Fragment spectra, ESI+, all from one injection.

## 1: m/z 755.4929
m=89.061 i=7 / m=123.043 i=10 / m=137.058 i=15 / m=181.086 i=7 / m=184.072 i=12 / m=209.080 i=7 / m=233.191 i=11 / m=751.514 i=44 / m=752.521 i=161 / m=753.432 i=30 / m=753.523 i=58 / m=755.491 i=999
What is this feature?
Unassigned. RT = 7.4 min

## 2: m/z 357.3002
m=67.055 i=107 / m=69.070 i=202 / m=79.055 i=146 / m=81.071 i=393 / m=83.085 i=319 (C6H11+) / m=93.071 i=400 / m=95.086 i=709 (C7H11+) / m=97.066 i=161 (C6H9O+) / m=97.102 i=313 (C7H13+) / m=105.034 i=117 / m=107.085 i=454 (C8H11+) / m=109.101 i=444 (C8H13+) / m=111.080 i=138 (C7H11O+) / m=111.116 i=140 (C8H15+) / m=121.101 i=999 (C9H13+) / m=123.117 i=168 (C9H15+) / m=125.097 i=131 / m=135.116 i=973 (C10H15+) / m=139.111 i=114 (C9H15O+) / m=149.132 i=534 (C11H17+) / m=150.135 i=112 / m=151.148 i=137 (C11H19+) / m=163.147 i=198 (C12H19+) / m=165.163 i=110 (C12H21+) / m=247.241 i=498 (C18H31+) / m=265.252 i=438 (C18H33O+) / m=266.258 i=85 / m=339.288 i=389 (C21H39O3+)
What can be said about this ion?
Lipid MG 18:1 (C21H40O4, [M+H]+), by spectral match. The chain is known only by its carbons and double bonds. Belongs to monoacylglycerol. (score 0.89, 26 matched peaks). RT = 7.9 min

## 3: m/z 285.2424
m=67.055 i=137 / m=69.071 i=424 (C5H9+) / m=71.085 i=88 (C5H11+) / m=79.054 i=245 (C6H7+) / m=81.070 i=476 (C6H9+) / m=83.086 i=739 (C6H11+) / m=91.054 i=163 (C7H7+) / m=93.070 i=911 (C7H9+) / m=95.086 i=829 (C7H11+) / m=97.066 i=577 (C6H9O+) / m=97.101 i=502 (C7H13+) / m=101.060 i=119 (C5H9O2+) / m=107.086 i=926 (C8H11+) / m=109.100 i=362 (C8H13+) / m=111.081 i=304 (C7H11O+) / m=111.117 i=94 (C8H15+) / m=121.101 i=838 (C9H13+) / m=123.118 i=150 (C9H15+) / m=125.096 i=149 (C8H13O+) / m=135.116 i=999 (C10H15+) / m=136.121 i=116 / m=139.111 i=203 (C9H15O+) / m=149.132 i=649 (C11H17+) / m=153.128 i=144 (C10H17O+) / m=163.147 i=410 / m=167.142 i=119 (C11H19O+) / m=177.163 i=169 / m=247.241 i=129
Which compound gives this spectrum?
Ion formula C17H33O3+; adduct and structure open. RT = 7.1 min

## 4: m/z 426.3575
m=85.029 i=995 (C4H5O2+) / m=86.032 i=69 / m=95.088 i=46 / m=105.033 i=171 (C7H5O+) / m=107.086 i=50 / m=109.100 i=47 (C8H13+) / m=121.102 i=42 (C9H13+) / m=123.079 i=45 / m=144.102 i=143 (C7H14NO2+) / m=149.133 i=40 (C11H17+) / m=160.990 i=53 / m=163.076 i=65 (C10H11O2+) / m=179.003 i=63 / m=197.013 i=66 / m=215.023 i=73 / m=337.206 i=62 / m=367.285 i=104 (C22H39O4+) / m=426.357 i=999 (C25H48NO4+ precursor)
Best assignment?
Fragments are those of a acylcarnitine. Mass fits CAR 18:1, C25H47NO4, as [M+H]+. The chain is known only by its carbons and double bonds. RT = 6.8 min

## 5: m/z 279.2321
m=67.055 i=334 / m=79.054 i=193 (C6H7+) / m=81.070 i=957 (C6H9+) / m=83.086 i=53 (C6H11+) / m=91.055 i=63 (C7H7+) / m=93.069 i=150 (C7H9+) / m=95.086 i=999 (C7H11+) / m=96.089 i=80 / m=97.065 i=62 (C6H9O+) / m=105.069 i=71 (C8H9+) / m=107.086 i=185 (C8H11+) / m=109.101 i=459 (C8H13+) / m=110.105 i=44 / m=119.086 i=48 (C9H11+) / m=121.100 i=125 / m=123.081 i=58 (C8H11O+) / m=123.117 i=166 (C9H15+) / m=131.084 i=44 / m=133.101 i=105 (C10H13+) / m=145.100 i=97 (C11H13+) / m=149.023 i=62 / m=149.131 i=54 / m=159.115 i=54 / m=161.134 i=44 / m=163.147 i=49 / m=173.132 i=53 / m=187.147 i=68 / m=223.169 i=45 (C14H23O2+)
Identity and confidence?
Ion formula C18H31O2+; adduct and structure open. Likely class: Fatty Acyls. RT = 7.6 min

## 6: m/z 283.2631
m=67.055 i=109 (C5H7+) / m=69.070 i=454 (C5H9+) / m=71.086 i=120 (C5H11+) / m=79.054 i=272 (C6H7+) / m=81.070 i=488 (C6H9+) / m=83.050 i=130 (C5H7O+) / m=83.086 i=603 (C6H11+) / m=85.101 i=129 (C6H13+) / m=91.054 i=169 (C7H7+) / m=93.070 i=776 (C7H9+) / m=95.086 i=730 (C7H11+) / m=97.065 i=570 (C6H9O+) / m=97.101 i=644 (C7H13+) / m=107.085 i=953 (C8H11+) / m=109.101 i=438 (C8H13+) / m=111.080 i=365 (C7H11O+) / m=111.117 i=154 (C8H15+) / m=121.101 i=866 (C9H13+) / m=123.116 i=160 (C9H15+) / m=125.096 i=252 (C8H13O+) / m=135.116 i=999 (C10H15+) / m=139.112 i=333 (C9H15O+) / m=149.132 i=656 (C11H17+) / m=153.127 i=194 (C10H17O+) / m=163.147 i=347 / m=177.163 i=209 / m=191.179 i=141 / m=247.241 i=115 (C18H31+)
Best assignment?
Ion formula C18H35O2+; adduct and structure open. Likely class: Fatty Acyls. RT = 7.1 min

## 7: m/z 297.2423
m=67.055 i=135 / m=81.071 i=215 (C6H9+) / m=83.086 i=109 (C6H11+) / m=91.054 i=133 (C7H7+) / m=93.071 i=96 (C7H9+) / m=95.087 i=389 / m=97.101 i=83 (C7H13+) / m=99.081 i=71 (C6H11O+) / m=105.069 i=175 (C8H9+) / m=107.087 i=129 / m=109.101 i=199 (C8H13+) / m=119.085 i=171 (C9H11+) / m=121.101 i=154 (C9H13+) / m=123.082 i=86 / m=123.117 i=179 (C9H15+) / m=127.111 i=94 (C8H15O+) / m=131.084 i=69 / m=133.103 i=76 / m=135.117 i=191 (C10H15+) / m=137.096 i=93 (C9H13O+) / m=145.100 i=113 (C11H13+) / m=147.118 i=195 / m=155.142 i=171 (C10H19O+) / m=163.111 i=96 (C11H15O+) / m=169.121 i=999 (C10H17O2+) / m=275.154 i=108 / m=279.231 i=83 (C18H31O2+) / m=297.240 i=111 (C18H33O3+ precursor)
Annotation?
Ion formula C18H33O3+; adduct and structure open. RT = 7.0 min

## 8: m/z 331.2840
m=67.055 i=165 (C5H7+) / m=71.087 i=142 / m=79.055 i=149 (C6H7+) / m=81.070 i=296 (C6H9+) / m=85.102 i=231 (C6H13+) / m=91.055 i=217 (C7H7+) / m=93.070 i=351 (C7H9+) / m=95.086 i=999 (C7H11+) / m=105.070 i=199 (C8H9+) / m=109.100 i=346 / m=117.069 i=232 (C9H9+) / m=119.086 i=434 (C9H11+) / m=121.101 i=293 (C9H13+) / m=123.117 i=164 (C9H15+) / m=131.085 i=389 (C10H11+) / m=133.101 i=226 (C10H13+) / m=143.085 i=142 / m=145.102 i=298 / m=147.119 i=153 / m=149.059 i=380 / m=157.100 i=166 / m=159.117 i=238 (C12H15+) / m=161.130 i=193 / m=173.132 i=324 (C13H17+) / m=187.148 i=169 / m=257.245 i=179 / m=313.274 i=200 (C19H37O3+) / m=329.245 i=297
What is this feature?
Ion formula probably C19H39O4+. RT = 7.9 min

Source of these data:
Organism: Homo sapiens
Mass spectrometer: maXis
Preparation in this study: Stool swabs extracted in 1:9 water:ethanol overnight at -20 C; milk extracted with methanol (1:4), resuspended in 1:1 methanol:water. C18 UHPLC, Bruker maXis HD qToF, positive mode MS/MS.
Run details: material: infant stool; clinical group: preterm infant; method: C18 RP-UHPLC, positive mode, Bruker maXis
Project: CMI - IPH - The Association Between Milk Feedings in the Preterm Population
